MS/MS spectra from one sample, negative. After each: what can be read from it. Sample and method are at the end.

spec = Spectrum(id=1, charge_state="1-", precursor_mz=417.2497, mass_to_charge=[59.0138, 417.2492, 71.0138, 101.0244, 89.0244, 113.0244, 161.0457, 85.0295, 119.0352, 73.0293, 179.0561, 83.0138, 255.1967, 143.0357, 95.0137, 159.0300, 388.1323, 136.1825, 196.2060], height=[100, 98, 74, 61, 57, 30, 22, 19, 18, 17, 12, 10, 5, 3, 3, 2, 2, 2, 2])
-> The ion is C21H37O8-. Likely class: Prenol lipids. CE 27.5.
Peak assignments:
  59.0138 = C2H3O2-
  71.0138 = C3H3O2-
  73.0293 = C3H5O2-
  83.0138 = C4H3O2-
  85.0295 = C4H5O2-
  89.0244 = C3H5O3-
  101.0244 = C4H5O3-
  113.0244 = C5H5O3-
  119.0352 = C4H7O4-
  161.0457 = C6H9O5-
  179.0561 = C6H11O6-
  255.1967 = C15H27O3- (loss of C6H10O5)
  417.2492 = C21H37O8- (precursor)

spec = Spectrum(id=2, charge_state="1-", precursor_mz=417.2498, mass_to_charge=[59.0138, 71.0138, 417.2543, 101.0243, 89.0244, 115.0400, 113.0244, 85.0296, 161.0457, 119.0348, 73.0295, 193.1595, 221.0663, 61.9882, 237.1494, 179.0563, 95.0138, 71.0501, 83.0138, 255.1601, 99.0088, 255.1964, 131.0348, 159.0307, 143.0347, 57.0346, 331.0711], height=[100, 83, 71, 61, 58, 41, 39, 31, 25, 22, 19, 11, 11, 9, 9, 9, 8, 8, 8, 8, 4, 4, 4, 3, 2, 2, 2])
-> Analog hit: a known compound | CC(O)C=CC1C(C)C(OC2OC(CO)C(O)C(O)C2O)C(O)CC1(C)C | [M-H]- | delta +28.0313 | +C2H4. So [M-H]- of C21H38O8. The scaffold is a hypothesis. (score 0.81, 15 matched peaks). CE 27.5.
Peak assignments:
  57.0346 = C3H5O-
  59.0138 = C2H3O2-
  71.0138 = C3H3O2-
  73.0295 = C3H5O2-
  83.0138 = C4H3O2-
  85.0296 = C4H5O2-
  89.0244 = C3H5O3-
  95.0138 = C5H3O2-
  99.0088 = C4H3O3-
  101.0243 = C4H5O3-
  113.0244 = C5H5O3-
  115.0400 = C5H7O3-
  119.0348 = C4H7O4-
  143.0347 = C6H7O4-
  159.0307 = C6H7O5-
  161.0457 = C6H9O5-
  255.1964 = C15H27O3- (loss of C6H10O5)
  417.2543 = C21H37O8- (precursor)

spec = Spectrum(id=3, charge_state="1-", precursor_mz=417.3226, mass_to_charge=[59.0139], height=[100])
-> The ion is C23H45O6-. CE 27.5.
Peak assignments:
  59.0139 = C2H3O2-

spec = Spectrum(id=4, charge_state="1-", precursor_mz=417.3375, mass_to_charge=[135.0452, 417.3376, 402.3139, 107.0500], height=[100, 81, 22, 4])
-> C27H45O3-; most likely C27H46O3 as [M-H]-. No structure assigned. Likely class: Prenol lipids. CE 27.5.
Candidates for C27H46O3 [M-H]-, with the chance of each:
  Cc1cc(O)cc2c1OC(C)(CCCC(C)CCCC(C)CCCC(C)CO)CC2 18%
  Cc1cc(O)cc2c1OC(C)C(CCCC(C)CCCC(C)CCCC(C)CO)C2 (in silico) 3%
  none of these 79%
Peak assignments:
  107.0500 = C7H7O-
  135.0452 = C8H7O2-
  402.3139 = C26H42O3-•
  417.3376 = C27H45O3- (precursor)

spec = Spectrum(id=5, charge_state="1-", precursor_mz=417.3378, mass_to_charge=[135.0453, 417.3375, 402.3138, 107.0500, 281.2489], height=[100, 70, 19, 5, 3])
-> C27H45O3-; most likely C27H46O3 as [M-H]-. No structure assigned. CE 27.5.
Candidates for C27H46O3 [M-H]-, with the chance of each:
  Cc1cc(O)cc2c1OC(C)(CCCC(C)CCCC(C)CCCC(C)CO)CC2 18%
  Cc1cc(O)cc2c1OC(C)C(CCCC(C)CCCC(C)CCCC(C)CO)C2 (in silico) 3%
  none of these 79%
Peak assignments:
  107.0500 = C7H7O-
  135.0453 = C8H7O2-
  402.3138 = C26H42O3-•
  417.3375 = C27H45O3- (precursor)

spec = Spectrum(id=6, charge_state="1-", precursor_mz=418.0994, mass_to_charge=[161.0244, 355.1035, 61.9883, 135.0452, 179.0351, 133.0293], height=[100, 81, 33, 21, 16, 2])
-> Level 4: C16H20NO12-. CE 27.5.
Peak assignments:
  135.0452 = C8H7O2-
  161.0244 = C9H5O3-
  179.0351 = C9H7O4-

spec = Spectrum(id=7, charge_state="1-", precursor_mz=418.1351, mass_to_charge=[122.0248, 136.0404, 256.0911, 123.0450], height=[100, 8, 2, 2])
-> Level 4: C17H24NO11-. CE 27.5.
Peak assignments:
  122.0248 = C6H4NO2-
  136.0404 = C7H6NO2-

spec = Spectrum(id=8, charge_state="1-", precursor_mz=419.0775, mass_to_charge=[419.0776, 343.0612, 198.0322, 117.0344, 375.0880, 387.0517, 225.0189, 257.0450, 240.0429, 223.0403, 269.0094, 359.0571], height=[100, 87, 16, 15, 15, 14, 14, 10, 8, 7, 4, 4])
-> C23H15O8-; most likely C23H16O8 as [M-H]-. No structure assigned. CE 27.5.
Candidates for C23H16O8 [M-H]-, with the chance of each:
  COc1ccc(C(=O)O)cc1-c1c(O)cc(O)c2c(=O)cc(-c3ccc(O)cc3)oc12 (in silico) 8%
  COc1ccc(C(=O)O)cc1-c1c(O)cc2oc(-c3ccc(O)cc3)cc(=O)c2c1O (in silico) 3%
  none of these 89%
Peak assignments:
  117.0344 = C8H5O-
  257.0450 = C14H9O5- (loss of C9H6O3)
  343.0612 = C21H11O5- (loss of C2H4O3)
  359.0571 = C21H11O6- (loss of C2H4O2)
  375.0880 = C22H15O6- (loss of CO2)
  419.0776 = C23H15O8- (precursor)

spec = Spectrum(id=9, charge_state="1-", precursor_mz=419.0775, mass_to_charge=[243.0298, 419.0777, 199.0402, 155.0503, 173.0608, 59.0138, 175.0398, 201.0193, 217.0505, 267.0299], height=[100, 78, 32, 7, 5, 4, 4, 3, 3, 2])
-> C23H15O8-; most likely C23H16O8 as [M-H]-. No structure assigned. CE 27.5.
Peak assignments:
  59.0138 = C2H3O2-
  155.0503 = C11H7O-
  173.0608 = C11H9O2-
  175.0398 = C10H7O3-
  199.0402 = C12H7O3-
  243.0298 = C13H7O5- (loss of C10H8O3)
  419.0777 = C23H15O8- (precursor)

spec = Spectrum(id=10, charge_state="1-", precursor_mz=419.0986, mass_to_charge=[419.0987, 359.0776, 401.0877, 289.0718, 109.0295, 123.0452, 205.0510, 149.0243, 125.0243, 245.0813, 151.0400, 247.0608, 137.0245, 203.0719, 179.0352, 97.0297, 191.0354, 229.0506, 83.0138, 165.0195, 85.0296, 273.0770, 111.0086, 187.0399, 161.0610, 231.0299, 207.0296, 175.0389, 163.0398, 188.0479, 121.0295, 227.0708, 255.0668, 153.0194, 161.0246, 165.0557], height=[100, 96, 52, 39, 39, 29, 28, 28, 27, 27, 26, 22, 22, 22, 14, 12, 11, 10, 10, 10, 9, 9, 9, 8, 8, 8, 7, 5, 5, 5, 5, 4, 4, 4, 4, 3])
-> The ion is C20H19O10-. Likely class: Flavonoids. CE 27.5.
Peak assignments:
  83.0138 = C4H3O2-
  85.0296 = C4H5O2-
  97.0297 = C5H5O2-
  109.0295 = C6H5O2-
  111.0086 = C5H3O3-
  121.0295 = C7H5O2-
  123.0452 = C7H7O2-
  125.0243 = C6H5O3-
  137.0245 = C7H5O3-
  149.0243 = C8H5O3-
  151.0400 = C8H7O3-
  161.0610 = C10H9O2-
  163.0398 = C9H7O3-
  165.0195 = C8H5O4-
  179.0352 = C9H7O4-
  187.0399 = C11H7O3-
  191.0354 = C10H7O4-
  203.0719 = C12H11O3-
  205.0510 = C11H9O4-
  207.0296 = C10H7O5-
  227.0708 = C14H11O3- (loss of C6H8O7)
  229.0506 = C13H9O4- (loss of C7H10O6)
  231.0299 = C12H7O5- (loss of C8H12O5)
  245.0813 = C14H13O4- (loss of C6H6O6)
  247.0608 = C13H11O5- (loss of C7H8O5)
  255.0668 = C15H11O4- (loss of C5H8O6)
  273.0770 = C15H13O5- (loss of C5H6O5)
  289.0718 = C15H13O6- (loss of C5H6O4)
  359.0776 = C18H15O8- (loss of C2H4O2)
  401.0877 = C20H17O9- (loss of H2O)
  419.0987 = C20H19O10- (precursor)

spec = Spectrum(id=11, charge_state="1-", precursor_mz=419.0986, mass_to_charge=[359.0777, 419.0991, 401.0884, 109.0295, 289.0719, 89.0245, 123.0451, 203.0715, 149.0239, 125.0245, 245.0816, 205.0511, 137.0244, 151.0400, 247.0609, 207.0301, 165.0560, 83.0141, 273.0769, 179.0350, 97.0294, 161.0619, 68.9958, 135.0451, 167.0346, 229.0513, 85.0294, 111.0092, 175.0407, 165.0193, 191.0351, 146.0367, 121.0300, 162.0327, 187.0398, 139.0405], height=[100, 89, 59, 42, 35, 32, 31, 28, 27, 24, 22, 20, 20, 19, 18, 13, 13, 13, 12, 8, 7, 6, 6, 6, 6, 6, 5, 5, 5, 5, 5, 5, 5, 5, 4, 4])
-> The ion is C20H19O10-. CE 27.5.
Peak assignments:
  83.0141 = C4H3O2-
  85.0294 = C4H5O2-
  89.0245 = C3H5O3-
  97.0294 = C5H5O2-
  109.0295 = C6H5O2-
  111.0092 = C5H3O3-
  121.0300 = C7H5O2-
  123.0451 = C7H7O2-
  125.0245 = C6H5O3-
  135.0451 = C8H7O2-
  137.0244 = C7H5O3-
  139.0405 = C7H7O3-
  149.0239 = C8H5O3-
  151.0400 = C8H7O3-
  161.0619 = C10H9O2-
  165.0193 = C8H5O4-
  165.0560 = C9H9O3-
  167.0346 = C8H7O4-
  175.0407 = C10H7O3-
  179.0350 = C9H7O4-
  187.0398 = C11H7O3-
  191.0351 = C10H7O4-
  203.0715 = C12H11O3-
  205.0511 = C11H9O4-
  207.0301 = C10H7O5-
  229.0513 = C13H9O4- (loss of C7H10O6)
  245.0816 = C14H13O4- (loss of C6H6O6)
  247.0609 = C13H11O5- (loss of C7H8O5)
  273.0769 = C15H13O5- (loss of C5H6O5)
  289.0719 = C15H13O6- (loss of C5H6O4)
  359.0777 = C18H15O8- (loss of C2H4O2)
  401.0884 = C20H17O9- (loss of H2O)
  419.0991 = C20H19O10- (precursor)

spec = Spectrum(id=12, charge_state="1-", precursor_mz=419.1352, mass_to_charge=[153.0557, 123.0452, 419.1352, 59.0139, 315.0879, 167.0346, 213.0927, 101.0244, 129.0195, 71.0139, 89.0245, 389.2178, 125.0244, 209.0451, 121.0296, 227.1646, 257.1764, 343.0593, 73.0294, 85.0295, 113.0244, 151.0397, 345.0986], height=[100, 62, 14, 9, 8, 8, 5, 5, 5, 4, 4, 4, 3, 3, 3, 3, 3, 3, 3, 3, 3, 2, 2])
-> C21H23O9-; most likely C21H24O9 as [M-H]-. No structure assigned. CE 27.5.
Peak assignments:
  59.0139 = C2H3O2-
  71.0139 = C3H3O2-
  101.0244 = C4H5O3-
  123.0452 = C7H7O2-
  129.0195 = C5H5O4-
  153.0557 = C8H9O3-
  167.0346 = C8H7O4-
  213.0927 = C14H13O2-
  315.0879 = C17H15O6- (loss of C4H8O3)
  419.1352 = C21H23O9- (precursor)

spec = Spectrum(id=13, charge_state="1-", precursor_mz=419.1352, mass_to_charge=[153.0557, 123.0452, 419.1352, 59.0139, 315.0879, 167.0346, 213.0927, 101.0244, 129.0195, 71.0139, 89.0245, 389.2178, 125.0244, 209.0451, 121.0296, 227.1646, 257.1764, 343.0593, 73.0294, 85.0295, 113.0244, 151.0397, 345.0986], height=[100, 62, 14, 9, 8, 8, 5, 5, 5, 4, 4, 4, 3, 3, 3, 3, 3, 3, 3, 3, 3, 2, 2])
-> C21H23O9-; most likely C21H24O9 as [M-H]-. No structure assigned. CE 27.5.
Peak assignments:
  59.0139 = C2H3O2-
  71.0139 = C3H3O2-
  101.0244 = C4H5O3-
  123.0452 = C7H7O2-
  129.0195 = C5H5O4-
  153.0557 = C8H9O3-
  167.0346 = C8H7O4-
  213.0927 = C14H13O2-
  315.0879 = C17H15O6- (loss of C4H8O3)
  419.1352 = C21H23O9- (precursor)

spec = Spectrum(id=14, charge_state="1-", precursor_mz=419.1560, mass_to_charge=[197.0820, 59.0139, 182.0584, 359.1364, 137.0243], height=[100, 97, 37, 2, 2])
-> The ion is C18H27O11-. CE 27.5.
Peak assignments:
  59.0139 = C2H3O2-
  182.0584 = C9H10O4-•
  197.0820 = C10H13O4-

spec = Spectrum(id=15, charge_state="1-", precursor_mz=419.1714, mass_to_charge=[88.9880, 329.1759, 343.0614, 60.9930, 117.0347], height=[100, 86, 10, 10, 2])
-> The ion is C22H27O8-. CE 27.5.
Peak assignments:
  60.9930 = CHO3-
  88.9880 = C2HO4-
  329.1759 = C20H25O4- (loss of C2H2O4)

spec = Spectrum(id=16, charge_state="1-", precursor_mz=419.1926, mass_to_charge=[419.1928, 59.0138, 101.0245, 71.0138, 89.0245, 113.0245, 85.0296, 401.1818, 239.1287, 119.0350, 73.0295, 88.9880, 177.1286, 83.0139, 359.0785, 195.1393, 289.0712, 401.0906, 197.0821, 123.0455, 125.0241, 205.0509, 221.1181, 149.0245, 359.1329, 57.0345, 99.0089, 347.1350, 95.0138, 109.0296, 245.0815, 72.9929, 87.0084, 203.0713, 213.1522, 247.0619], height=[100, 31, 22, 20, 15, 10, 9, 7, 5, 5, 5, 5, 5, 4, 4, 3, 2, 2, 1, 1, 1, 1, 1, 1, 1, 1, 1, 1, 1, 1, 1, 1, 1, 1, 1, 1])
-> C19H31O10-; most likely C19H32O10 as [M-H]-. No structure assigned. CE 27.5.
Peak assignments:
  59.0138 = C2H3O2-
  71.0138 = C3H3O2-
  73.0295 = C3H5O2-
  83.0139 = C4H3O2-
  85.0296 = C4H5O2-
  88.9880 = C2HO4-
  89.0245 = C3H5O3-
  101.0245 = C4H5O3-
  113.0245 = C5H5O3-
  119.0350 = C4H7O4-
  177.1286 = C12H17O-
  195.1393 = C12H19O2-
  197.0821 = C10H13O4-
  239.1287 = C13H19O4- (loss of C6H12O6)
  401.1818 = C19H29O9- (loss of H2O)
  419.1928 = C19H31O10- (precursor)

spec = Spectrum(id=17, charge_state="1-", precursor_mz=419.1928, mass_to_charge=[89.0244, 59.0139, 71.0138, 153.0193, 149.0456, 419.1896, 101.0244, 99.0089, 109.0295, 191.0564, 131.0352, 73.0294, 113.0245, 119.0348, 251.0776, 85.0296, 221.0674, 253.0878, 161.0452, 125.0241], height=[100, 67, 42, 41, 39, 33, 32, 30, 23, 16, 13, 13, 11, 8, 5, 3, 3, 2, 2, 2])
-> C19H31O10-; most likely C19H32O10 as [M-H]-. No structure assigned. CE 27.5.
Peak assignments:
  59.0139 = C2H3O2-
  71.0138 = C3H3O2-
  73.0294 = C3H5O2-
  89.0244 = C3H5O3-
  99.0089 = C4H3O3-
  101.0244 = C4H5O3-
  109.0295 = C6H5O2-
  113.0245 = C5H5O3-
  119.0348 = C4H7O4-
  131.0352 = C5H7O4-
  149.0456 = C5H9O5-
  153.0193 = C7H5O4-
  191.0564 = C7H11O6-
  251.0776 = C9H15O8- (loss of C10H16O2)
  419.1896 = C19H31O10- (precursor)

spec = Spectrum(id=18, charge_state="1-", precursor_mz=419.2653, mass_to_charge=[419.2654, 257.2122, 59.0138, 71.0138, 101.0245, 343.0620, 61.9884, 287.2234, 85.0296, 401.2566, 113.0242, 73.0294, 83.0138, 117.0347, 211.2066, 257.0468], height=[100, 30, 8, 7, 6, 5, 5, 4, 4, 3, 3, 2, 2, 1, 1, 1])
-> The ion is C21H39O8-. CE 27.5.
Peak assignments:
  59.0138 = C2H3O2-
  71.0138 = C3H3O2-
  73.0294 = C3H5O2-
  83.0138 = C4H3O2-
  85.0296 = C4H5O2-
  101.0245 = C4H5O3-
  113.0242 = C5H5O3-
  257.2122 = C15H29O3- (loss of C6H10O5)
  287.2234 = C16H31O4- (loss of C5H8O4)
  419.2654 = C21H39O8- (precursor)

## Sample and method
Study organism: Taxus wallichiana var. chinensis
Mass spectrometer: Q Exactive
Study: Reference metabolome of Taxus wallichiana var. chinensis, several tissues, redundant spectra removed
